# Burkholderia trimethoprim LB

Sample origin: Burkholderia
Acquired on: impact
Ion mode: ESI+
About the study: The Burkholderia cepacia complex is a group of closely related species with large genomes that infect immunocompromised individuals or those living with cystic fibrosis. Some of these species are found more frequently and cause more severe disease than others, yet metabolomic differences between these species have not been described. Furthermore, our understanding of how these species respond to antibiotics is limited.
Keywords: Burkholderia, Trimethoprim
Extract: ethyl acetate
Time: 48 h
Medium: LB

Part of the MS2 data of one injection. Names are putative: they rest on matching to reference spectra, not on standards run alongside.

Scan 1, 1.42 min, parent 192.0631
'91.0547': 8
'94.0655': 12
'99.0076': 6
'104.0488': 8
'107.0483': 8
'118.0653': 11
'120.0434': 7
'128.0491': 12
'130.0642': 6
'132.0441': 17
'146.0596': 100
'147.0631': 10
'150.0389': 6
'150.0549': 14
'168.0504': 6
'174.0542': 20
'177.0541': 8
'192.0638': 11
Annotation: Likely formula C10H9NO3 ([M+H]+, ion C10H10NO3+).
Annotated peaks: 91.0547 C7H7+ | 94.0655 C6H8N+ (C4H2O3 lost) | 99.0076 C4H3O3+ (C6H7N lost) | 104.0488 C7H6N+ (C3H4O3 lost) | 107.0483 C7H7O+ (C3H3NO2 lost) | 118.0653 C8H8N+ (C2H2O3 lost) | 120.0434 C7H6NO+ (C3H4O2 lost) | 128.0491 C9H6N+ (CH2O2 + H2O lost) | 130.0642 C9H8N+ (CH2O3 lost) | 132.0441 C8H6NO+ (C2H4O2 lost) | 146.0596 C9H8NO+ (CH2O2 lost) | 150.0549 C8H8NO2+ (C2H2O lost) | 174.0542 C10H8NO2+ (H2O lost) | 192.0638 C10H10NO3+ (precursor)

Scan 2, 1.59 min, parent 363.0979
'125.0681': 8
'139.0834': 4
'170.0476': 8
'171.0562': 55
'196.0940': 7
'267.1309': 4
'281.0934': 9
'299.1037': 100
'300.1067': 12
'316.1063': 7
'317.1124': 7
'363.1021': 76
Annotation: Not annotated.

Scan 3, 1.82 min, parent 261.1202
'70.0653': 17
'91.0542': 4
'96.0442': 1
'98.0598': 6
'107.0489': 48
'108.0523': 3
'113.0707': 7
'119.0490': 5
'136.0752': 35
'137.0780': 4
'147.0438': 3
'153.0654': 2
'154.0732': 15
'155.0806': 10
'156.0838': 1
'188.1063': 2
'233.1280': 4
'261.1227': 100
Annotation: The ion is C14H17N2O3+. Class: Carboxylic acids and derivatives. Possibly formed in the source.
Annotated peaks: 70.0653 C4H8N+ | 91.0542 C7H7+ | 98.0598 C5H8NO+ | 107.0489 C7H7O+ | 113.0707 C5H9N2O+ | 119.0490 C8H7O+ | 136.0752 C8H10NO+ | 147.0438 C9H7O2+ | 154.0732 C7H10N2O2+• | 155.0806 C7H11N2O2+ | 233.1280 C13H17N2O2+ (CO lost) | 261.1227 C14H17N2O3+ (precursor)

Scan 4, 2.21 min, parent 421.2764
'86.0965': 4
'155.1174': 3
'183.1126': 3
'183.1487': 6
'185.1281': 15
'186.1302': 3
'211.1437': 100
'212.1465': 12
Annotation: The ion is C22H37N4O4+.
Annotated peaks: 86.0965 C5H12N+ | 183.1487 C10H19N2O+ | 185.1281 C9H17N2O2+ | 211.1437 C11H19N2O2+

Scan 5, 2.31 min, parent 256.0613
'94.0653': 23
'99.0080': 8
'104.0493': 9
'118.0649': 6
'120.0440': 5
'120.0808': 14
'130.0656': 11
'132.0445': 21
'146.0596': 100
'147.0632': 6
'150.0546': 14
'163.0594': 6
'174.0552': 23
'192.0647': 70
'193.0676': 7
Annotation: Likely formula C11H13NO4S ([M+H]+, ion C11H14NO4S+).
Annotated peaks: 94.0653 C6H8N+ | 99.0080 C4H3O3+ | 104.0493 C7H6N+ | 118.0649 C8H8N+ | 120.0440 C7H6NO+ | 120.0808 C8H10N+ | 130.0656 C9H8N+ | 132.0445 C8H6NO+ | 146.0596 C9H8NO+ | 150.0546 C8H8NO2+ | 174.0552 C10H8NO2+ (CH6O2S lost) | 192.0647 C10H10NO3+ (CH4OS lost)
Chance of each structure for C11H13NO4S [M+H]+: CS(=O)C(CC(=O)c1ccccc1N)C(=O)O (in silico) 18% | other 82%

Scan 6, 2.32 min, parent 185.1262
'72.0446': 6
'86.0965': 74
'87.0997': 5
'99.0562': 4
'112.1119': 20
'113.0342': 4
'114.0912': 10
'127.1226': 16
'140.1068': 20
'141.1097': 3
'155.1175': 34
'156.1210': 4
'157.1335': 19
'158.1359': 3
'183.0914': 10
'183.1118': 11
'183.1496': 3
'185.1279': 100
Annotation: Likely formula C9H16N2O2 ([M+H]+, ion C9H17N2O2+).
Annotated peaks: 72.0446 C3H6NO+ | 86.0965 C5H12N+ (C4H5NO2 lost) | 99.0562 C4H7N2O+ (C5H10O lost) | 112.1119 C7H14N+ (C2H3NO2 lost) | 113.0342 C4H5N2O2+ (C5H12 lost) | 114.0912 C6H12NO+ (C3H5NO lost) | 127.1226 C7H15N2+ (C2H2O2 lost) | 140.1068 C8H14NO+ (CH3NO lost) | 155.1175 C8H15N2O+ (CH2O lost) | 157.1335 C8H17N2O+ (CO lost) | 185.1279 C9H17N2O2+ (precursor)
Chance of each structure for C9H16N2O2 [M+H]+: 3-methyl-6-(2-methylpropyl)piperazine-2,5-dione, CC(C)CC1NC(=O)C(C)NC1=O 26% | 3-[(2S)-Butan-2-yl]-6-methylpiperazine-2,5-dione, CCC(C)C1NC(=O)C(C)NC1=O 9% | other 65%

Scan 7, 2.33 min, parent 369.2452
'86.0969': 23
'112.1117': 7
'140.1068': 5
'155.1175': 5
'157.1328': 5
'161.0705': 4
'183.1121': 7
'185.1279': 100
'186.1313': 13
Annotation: The ion is C18H33N4O4+.
Annotated peaks: 86.0969 C5H12N+ | 112.1117 C7H14N+ | 140.1068 C8H14NO+ | 155.1175 C8H15N2O+ | 157.1328 C8H17N2O+ | 183.1121 C9H15N2O2+ | 185.1279 C9H17N2O2+

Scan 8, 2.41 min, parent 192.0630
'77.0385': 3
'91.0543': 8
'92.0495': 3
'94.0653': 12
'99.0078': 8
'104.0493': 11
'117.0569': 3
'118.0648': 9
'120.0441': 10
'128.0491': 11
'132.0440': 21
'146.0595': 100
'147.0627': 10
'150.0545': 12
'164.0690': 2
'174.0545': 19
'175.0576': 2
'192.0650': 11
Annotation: Likely formula C10H9NO3 ([M+H]+, ion C10H10NO3+).
Annotated peaks: 91.0543 C7H7+ | 94.0653 C6H8N+ (C4H2O3 lost) | 99.0078 C4H3O3+ (C6H7N lost) | 104.0493 C7H6N+ (C3H4O3 lost) | 118.0648 C8H8N+ (C2H2O3 lost) | 120.0441 C7H6NO+ (C3H4O2 lost) | 128.0491 C9H6N+ (CH2O2 + H2O lost) | 132.0440 C8H6NO+ (C2H4O2 lost) | 146.0595 C9H8NO+ (CH2O2 lost) | 150.0545 C8H8NO2+ (C2H2O lost) | 174.0545 C10H8NO2+ (H2O lost) | 192.0650 C10H10NO3+ (precursor)

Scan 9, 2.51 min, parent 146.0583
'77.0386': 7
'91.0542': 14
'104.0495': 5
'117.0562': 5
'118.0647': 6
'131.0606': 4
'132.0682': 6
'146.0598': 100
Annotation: The ion is C9H8NO+.
Annotated peaks: 77.0386 C6H5+ (C3H3NO lost) | 91.0542 C7H7+ (C2HNO lost) | 104.0495 C7H6N+ (C2H2O lost) | 118.0647 C8H8N+ (CO lost) | 146.0598 C9H8NO+ (precursor)

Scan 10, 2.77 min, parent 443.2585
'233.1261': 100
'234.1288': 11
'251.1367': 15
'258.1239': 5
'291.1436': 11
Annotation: The ion is C22H36N4NaO4+.
Annotated peaks: 233.1261 C11H18N2NaO2+ | 251.1367 C11H20N2NaO3+ | 258.1239 C14H16N3O2+

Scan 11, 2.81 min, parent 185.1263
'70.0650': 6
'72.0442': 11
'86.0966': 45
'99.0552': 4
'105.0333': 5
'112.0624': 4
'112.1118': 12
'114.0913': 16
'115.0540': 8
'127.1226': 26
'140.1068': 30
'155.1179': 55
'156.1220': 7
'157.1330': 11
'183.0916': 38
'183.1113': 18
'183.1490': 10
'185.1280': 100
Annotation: Likely formula C9H16N2O2 ([M+H]+, ion C9H17N2O2+).
Annotated peaks: 70.0650 C4H8N+ | 72.0442 C3H6NO+ | 86.0966 C5H12N+ (C4H5NO2 lost) | 99.0552 C4H7N2O+ (C5H10O lost) | 112.1118 C7H14N+ (C2H3NO2 lost) | 114.0913 C6H12NO+ (C3H5NO lost) | 127.1226 C7H15N2+ (C2H2O2 lost) | 140.1068 C8H14NO+ (CH3NO lost) | 155.1179 C8H15N2O+ (CH2O lost) | 157.1330 C8H17N2O+ (CO lost) | 185.1280 C9H17N2O2+ (precursor)
Chance of each structure for C9H16N2O2 [M+H]+: 3-methyl-6-(2-methylpropyl)piperazine-2,5-dione, CC(C)CC1NC(=O)C(C)NC1=O 26% | 3-[(2S)-Butan-2-yl]-6-methylpiperazine-2,5-dione, CCC(C)C1NC(=O)C(C)NC1=O 9% | other 65%

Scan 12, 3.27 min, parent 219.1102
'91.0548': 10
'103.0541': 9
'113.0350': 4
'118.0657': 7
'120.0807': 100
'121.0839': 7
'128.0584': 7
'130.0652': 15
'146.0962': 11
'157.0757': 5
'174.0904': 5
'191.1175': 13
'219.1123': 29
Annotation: Likely formula C12H14N2O2 ([M+H]+, ion C12H15N2O2+).
Annotated peaks: 91.0548 C7H7+ | 103.0541 C8H7+ | 113.0350 C4H5N2O2+ | 118.0657 C8H8N+ | 120.0807 C8H10N+ (C4H5NO2 lost) | 130.0652 C9H8N+ (C3H7NO2 lost) | 146.0962 C10H12N+ (C2H3NO2 lost) | 157.0757 C10H9N2+ (C2H6O2 lost) | 174.0904 C11H12NO+ (CH3NO lost) | 191.1175 C11H15N2O+ (CO lost) | 219.1123 C12H15N2O2+ (precursor)
Chance of each structure for C12H14N2O2 [M+H]+: Cyclo(L-Phe-Ala), CC1NC(=O)C(Cc2ccccc2)NC1=O 45% | other 55%

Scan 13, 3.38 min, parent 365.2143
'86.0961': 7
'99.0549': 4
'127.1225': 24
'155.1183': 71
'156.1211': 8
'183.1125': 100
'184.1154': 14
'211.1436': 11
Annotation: The ion is C18H29N4O4+.
Annotated peaks: 86.0961 C5H12N+ | 99.0549 C4H7N2O+ | 127.1225 C7H15N2+ | 155.1183 C8H15N2O+ | 183.1125 C9H15N2O2+ | 211.1436 C11H19N2O2+

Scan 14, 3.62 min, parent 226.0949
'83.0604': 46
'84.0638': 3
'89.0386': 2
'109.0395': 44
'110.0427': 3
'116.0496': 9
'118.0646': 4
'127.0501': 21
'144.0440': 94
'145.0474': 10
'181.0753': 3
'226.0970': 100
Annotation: Likely formula C13H11N3O ([M+H]+, ion C13H12N3O+).
Annotated peaks: 83.0604 C4H7N2+ | 109.0395 C5H5N2O+ | 116.0496 C8H6N+ | 118.0646 C8H8N+ | 144.0440 C9H6NO+ (C4H6N2 lost) | 226.0970 C13H12N3O+ (precursor)
Chance of each structure for C13H11N3O [M+H]+: 1H-indol-3-yl-(1-methylimidazol-2-yl)methanone, Cn1ccnc1C(=O)c1c[nH]c2ccccc12 10% | other 90%

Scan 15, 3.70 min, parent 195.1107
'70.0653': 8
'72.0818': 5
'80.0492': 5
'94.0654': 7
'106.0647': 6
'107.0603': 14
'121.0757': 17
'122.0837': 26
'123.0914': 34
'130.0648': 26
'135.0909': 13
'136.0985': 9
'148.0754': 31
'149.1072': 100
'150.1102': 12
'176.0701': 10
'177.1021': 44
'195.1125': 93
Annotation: Likely formula C10H14N2O2 ([M+H]+, ion C10H15N2O2+). Class: Diazines.
Annotated peaks: 70.0653 C4H8N+ | 80.0492 C5H6N+ | 94.0654 C6H8N+ | 106.0647 C7H8N+ (C3H7NO2 lost) | 107.0603 C6H7N2+ (C4H8O2 lost) | 121.0757 C7H9N2+ (C3H6O2 lost) | 122.0837 C7H10N2+• | 123.0914 C7H11N2+ (C3H4O2 lost) | 130.0648 C9H8N+ (CH7NO2 lost) | 135.0909 C8H11N2+ (C2H4O2 lost) | 148.0754 C9H10NO+ (CH5NO lost) | 149.1072 C9H13N2+ (CH2O2 lost) | 177.1021 C10H13N2O+ (H2O lost) | 195.1125 C10H15N2O2+ (precursor)
Chance of each structure for C10H14N2O2 [M+H]+: 4-(5,6-dimethylpyrazin-2-yl)butanoic acid, Cc1ncc(CCCC(=O)O)nc1C 10% | Cc1cnc(C)c(CCCC(=O)O)n1 (in silico) 7% | Cc1cnc(CCCC(=O)O)c(C)n1 (in silico) 4% | other 79%

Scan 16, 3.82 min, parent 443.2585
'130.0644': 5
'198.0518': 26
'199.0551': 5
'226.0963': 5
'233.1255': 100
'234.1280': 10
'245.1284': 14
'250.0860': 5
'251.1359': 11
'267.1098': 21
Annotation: The ion is C22H36N4NaO4+.
Annotated peaks: 130.0644 C9H8N+ | 233.1255 C11H18N2NaO2+ | 245.1284 C14H17N2O2+ | 251.1359 C11H20N2NaO3+

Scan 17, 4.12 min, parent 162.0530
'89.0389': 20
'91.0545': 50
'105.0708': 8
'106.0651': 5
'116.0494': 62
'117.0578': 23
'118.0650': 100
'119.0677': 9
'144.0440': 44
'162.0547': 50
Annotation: C9H7NO2, seen as [M+H]+. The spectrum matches Indole-3-carboxylic acid, O=C(O)c1c[nH]c2ccccc12 (MSI level 2).
Annotated peaks: 89.0389 C7H5+ (C2H3NO2 lost) | 91.0545 C7H7+ (C2HNO2 lost) | 116.0494 C8H6N+ (CH2O2 lost) | 117.0578 C8H7N+• | 118.0650 C8H8N+ (CO2 lost) | 144.0440 C9H6NO+ (H2O lost) | 162.0547 C9H8NO2+ (precursor)

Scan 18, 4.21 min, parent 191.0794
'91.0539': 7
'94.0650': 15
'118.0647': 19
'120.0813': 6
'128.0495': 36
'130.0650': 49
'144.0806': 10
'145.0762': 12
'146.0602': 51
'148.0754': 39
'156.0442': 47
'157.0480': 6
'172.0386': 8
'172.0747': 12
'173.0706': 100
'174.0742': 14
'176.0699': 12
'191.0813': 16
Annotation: The ion is C10H11N2O2+.
Annotated peaks: 91.0539 C7H7+ | 94.0650 C6H8N+ (C4H3NO2 lost) | 118.0647 C8H8N+ (C2H3NO2 lost) | 120.0813 C8H10N+ (C2HNO2 lost) | 128.0495 C9H6N+ (CH5NO2 lost) | 130.0650 C9H8N+ (CH3NO2 lost) | 145.0762 C9H9N2+ (CH2O2 lost) | 146.0602 C9H8NO+ (CH3NO lost) | 148.0754 C9H10NO+ (HNCO lost) | 156.0442 C10H6NO+ (H2O + NH3 lost) | 173.0706 C10H9N2O+ (H2O lost) | 191.0813 C10H11N2O2+ (precursor)

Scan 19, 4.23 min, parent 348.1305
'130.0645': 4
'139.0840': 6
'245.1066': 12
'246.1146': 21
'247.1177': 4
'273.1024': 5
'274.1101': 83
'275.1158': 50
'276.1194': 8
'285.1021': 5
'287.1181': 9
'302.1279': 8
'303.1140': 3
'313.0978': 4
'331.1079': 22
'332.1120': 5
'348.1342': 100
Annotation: Likely formula C20H17N3O3 ([M+H]+, ion C20H18N3O3+).
Annotated peaks: 130.0645 C9H8N+ | 245.1066 C17H13N2+ | 246.1146 C17H14N2+• | 273.1024 C18H13N2O+ (C2H5NO2 lost) | 274.1101 C18H14N2O+• | 285.1021 C19H13N2O+ (CH5NO2 lost) | 287.1181 C19H15N2O+ (CH3NO2 lost) | 302.1279 C19H16N3O+ (CH2O2 lost) | 303.1140 C19H15N2O2+ (CH3NO lost) | 313.0978 C20H13N2O2+ (H2O + NH3 lost) | 331.1079 C20H15N2O3+ (NH3 lost) | 348.1342 C20H18N3O3+ (precursor)

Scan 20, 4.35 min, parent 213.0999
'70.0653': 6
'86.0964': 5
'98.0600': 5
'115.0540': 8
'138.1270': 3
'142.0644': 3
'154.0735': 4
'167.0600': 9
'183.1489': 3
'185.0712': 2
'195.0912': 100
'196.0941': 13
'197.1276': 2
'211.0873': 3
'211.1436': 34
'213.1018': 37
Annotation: Likely formula C13H12N2O ([M+H]+, ion C13H13N2O+).
Annotated peaks: 70.0653 C4H8N+ | 98.0600 C5H8NO+ | 115.0540 C9H7+ (C4H6N2O lost) | 167.0600 C11H7N2+ (C2H6O lost) | 195.0912 C13H11N2+ (H2O lost) | 213.1018 C13H13N2O+ (precursor)
Chance of each structure for C13H12N2O [M+H]+: Cordysinin C, CC(O)c1nccc2c1[nH]c1ccccc12 24% | 2-(9H-beta-Carbolin-1-yl)ethanol, OCCc1nccc2c1[nH]c1ccccc12 17% | 2-(1H-perimidin-2-yl)ethanol, OCCC1=Nc2cccc3cccc(c23)N1 6% | 1-(1H-perimidin-2-yl)ethanol, CC(O)C1=Nc2cccc3cccc(c23)N1 5% | other 48%

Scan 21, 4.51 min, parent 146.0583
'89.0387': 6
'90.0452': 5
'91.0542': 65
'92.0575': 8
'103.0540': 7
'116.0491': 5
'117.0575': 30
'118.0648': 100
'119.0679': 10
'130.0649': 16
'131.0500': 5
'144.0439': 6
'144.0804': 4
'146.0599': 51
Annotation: The ion is C9H8NO+.
Annotated peaks: 89.0387 C7H5+ (C2H3NO lost) | 91.0542 C7H7+ (C2HNO lost) | 103.0540 C8H7+ (HNCO lost) | 116.0491 C8H6N+ (CH2O lost) | 117.0575 C8H7N+• | 118.0648 C8H8N+ (CO lost) | 146.0599 C9H8NO+ (precursor)

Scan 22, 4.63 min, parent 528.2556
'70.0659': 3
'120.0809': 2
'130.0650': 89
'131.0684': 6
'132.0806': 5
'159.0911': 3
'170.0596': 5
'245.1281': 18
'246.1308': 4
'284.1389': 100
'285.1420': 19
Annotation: The ion is C30H34N5O4+. Class: Carboxylic acids and derivatives.
Annotated peaks: 130.0650 C9H8N+ | 132.0806 C9H10N+ | 170.0596 C11H8NO+ | 245.1281 C14H17N2O2+ | 284.1389 C16H18N3O2+

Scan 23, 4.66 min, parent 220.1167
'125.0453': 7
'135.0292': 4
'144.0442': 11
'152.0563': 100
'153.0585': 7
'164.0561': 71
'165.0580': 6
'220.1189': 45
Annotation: Likely formula C10H13N5O ([M+H]+, ion C10H14N5O+).
Annotated peaks: 125.0453 C4H5N4O+ (C6H9N lost) | 152.0563 C5H6N5O+ (C5H8 lost) | 164.0561 C6H6N5O+ (C4H8 lost) | 220.1189 C10H14N5O+ (precursor)
Chance of each structure for C10H13N5O [M+H]+: 8-oxo-isopentenyladenine, CC(C)=CCNc1ncnc2[nH]c(=O)[nH]c12 42% | 6-(3-methylbut-2-enylimino)-3,5-dihydropurin-2-one, CC(C)=CCN=C1NC(=O)NC2=NC=NC21 18% | other 40%

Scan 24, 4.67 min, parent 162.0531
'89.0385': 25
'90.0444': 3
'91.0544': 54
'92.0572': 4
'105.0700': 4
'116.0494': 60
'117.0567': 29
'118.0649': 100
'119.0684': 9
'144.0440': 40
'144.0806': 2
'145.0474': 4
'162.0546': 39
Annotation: Level 2: Indole-3-carboxylic acid | C9H7NO2 | [M+H]+ | [nH]1cc(C(=O)O)c2ccccc12.
Annotated peaks: 89.0385 C7H5+ (C2H3NO2 lost) | 91.0544 C7H7+ (C2HNO2 lost) | 116.0494 C8H6N+ (CH2O2 lost) | 117.0567 C8H7N+• | 118.0649 C8H8N+ (CO2 lost) | 144.0440 C9H6NO+ (H2O lost) | 162.0546 C9H8NO2+ (precursor)

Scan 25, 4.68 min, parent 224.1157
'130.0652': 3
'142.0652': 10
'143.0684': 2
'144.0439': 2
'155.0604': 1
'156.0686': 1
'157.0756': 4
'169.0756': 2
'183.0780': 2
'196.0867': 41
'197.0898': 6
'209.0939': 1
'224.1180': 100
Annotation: The ion is C14H14N3+.
Annotated peaks: 130.0652 C9H8N+ (C5H6N2 lost) | 142.0652 C10H8N+ (C4H6N2 lost) | 157.0756 C10H9N2+ (C4H5N lost) | 169.0756 C11H9N2+ (C3H5N lost) | 196.0867 C12H10N3+ (C2H4 lost) | 224.1180 C14H14N3+ (precursor)

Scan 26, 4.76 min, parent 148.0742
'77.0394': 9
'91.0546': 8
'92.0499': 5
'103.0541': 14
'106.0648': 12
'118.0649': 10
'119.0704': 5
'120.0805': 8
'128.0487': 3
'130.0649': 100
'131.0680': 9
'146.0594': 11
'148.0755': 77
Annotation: The ion is C9H10NO+. Possibly formed in the source.
Annotated peaks: 77.0394 C6H5+ (C3H5NO lost) | 91.0546 C7H7+ (C2H3NO lost) | 92.0499 C6H6N+ (C3H4O lost) | 103.0541 C8H7+ (CH3NO lost) | 106.0648 C7H8N+ (C2H2O lost) | 118.0649 C8H8N+ (CH2O lost) | 120.0805 C8H10N+ (CO lost) | 130.0649 C9H8N+ (H2O lost) | 148.0755 C9H10NO+ (precursor)

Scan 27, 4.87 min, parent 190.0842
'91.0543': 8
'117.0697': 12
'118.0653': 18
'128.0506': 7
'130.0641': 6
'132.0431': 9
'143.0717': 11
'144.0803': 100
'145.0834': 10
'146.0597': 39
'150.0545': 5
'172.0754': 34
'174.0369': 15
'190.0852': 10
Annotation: Level 3: related to the [M+H-H2O]+ ion of Indolelactic acid, O=C(O)C(O)Cc1c[nH]c2ccccc12, with +H2 (+2.0157 Da). That gives C11H12NO2+. The scaffold is a hypothesis.
Annotated peaks: 91.0543 C7H7+ (C4H5NO2 lost) | 117.0697 C9H9+ (C2H3NO2 lost) | 118.0653 C8H8N+ (C3H4O2 lost) | 144.0803 C10H10N+ (CH2O2 lost) | 146.0597 C9H8NO+ (C2H4O lost) | 172.0754 C11H10NO+ (H2O lost) | 190.0852 C11H12NO2+ (precursor)

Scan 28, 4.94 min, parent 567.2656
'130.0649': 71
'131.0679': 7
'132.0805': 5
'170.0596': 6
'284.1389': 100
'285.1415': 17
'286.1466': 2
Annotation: The ion is C32H35N6O4+.
Annotated peaks: 130.0649 C9H8N+ | 132.0805 C9H10N+ | 170.0596 C11H8NO+ | 284.1389 C16H18N3O2+

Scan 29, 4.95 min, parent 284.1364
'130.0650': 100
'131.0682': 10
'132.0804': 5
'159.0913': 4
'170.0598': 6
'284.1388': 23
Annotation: The ion is C16H18N3O2+.
Annotated peaks: 130.0650 C9H8N+ | 132.0804 C9H10N+ | 170.0598 C11H8NO+ | 284.1388 C16H18N3O2+ (precursor)
